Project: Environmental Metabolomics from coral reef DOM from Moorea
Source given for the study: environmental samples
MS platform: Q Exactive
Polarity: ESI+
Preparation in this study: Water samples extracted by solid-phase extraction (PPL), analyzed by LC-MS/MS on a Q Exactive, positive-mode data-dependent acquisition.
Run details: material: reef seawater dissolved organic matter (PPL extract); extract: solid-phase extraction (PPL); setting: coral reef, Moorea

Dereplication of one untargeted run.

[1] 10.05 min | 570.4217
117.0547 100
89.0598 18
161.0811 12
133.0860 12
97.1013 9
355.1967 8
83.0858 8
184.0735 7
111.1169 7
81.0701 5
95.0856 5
Likely formula C28H56O10 ([M+NH4]+, ion C28H60NO10+). (p = 0.98).
Fragment ions: 81.0701 C6H9+ | 83.0858 C6H11+ | 89.0598 C4H9O2+ | 95.0856 C7H11+ | 97.1013 C7H13+ | 111.1169 C8H15+ | 117.0547 C5H9O3+ | 133.0860 C6H13O3+ | 161.0811 C7H13O4+ | 355.1967 C15H31O9+

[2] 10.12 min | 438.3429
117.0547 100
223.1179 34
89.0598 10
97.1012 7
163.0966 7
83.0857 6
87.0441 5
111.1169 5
Likely formula C22H44O7 ([M+NH4]+, ion C22H48NO7+). (p = 0.96).
Fragment ions: 83.0857 C6H11+ | 87.0441 C4H7O2+ | 89.0598 C4H9O2+ | 97.1012 C7H13+ | 111.1169 C8H15+ | 117.0547 C5H9O3+ | 163.0966 C7H15O4+ | 223.1179 C9H19O6+

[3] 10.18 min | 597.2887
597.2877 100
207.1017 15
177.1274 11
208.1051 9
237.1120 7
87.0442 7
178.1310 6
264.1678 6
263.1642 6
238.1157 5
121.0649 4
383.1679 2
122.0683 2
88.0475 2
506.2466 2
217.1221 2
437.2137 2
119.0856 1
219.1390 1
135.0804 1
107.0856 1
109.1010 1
Likely formula C28H46O12 ([M+Na]+, ion C28H46NaO12+). Another ion of the same compound would help confirm this. (p = 0.91).
Fragment ions: 87.0442 C4H7O2+ | 107.0856 C8H11+ | 109.1010 C8H13+ | 119.0856 C9H11+ | 121.0649 C8H9O+ | 135.0804 C9H11O+ | 177.1274 C12H17O+ | 207.1017 C12H15O3+ | 217.1221 C14H17O2+ | 219.1390 C14H19O2+ | 237.1120 C13H17O4+ | 263.1642 C16H23O3+ | 383.1679 C17H28NaO8+ | 437.2137 C21H34NaO8+ | 597.2877 C28H46NaO12+ precursor
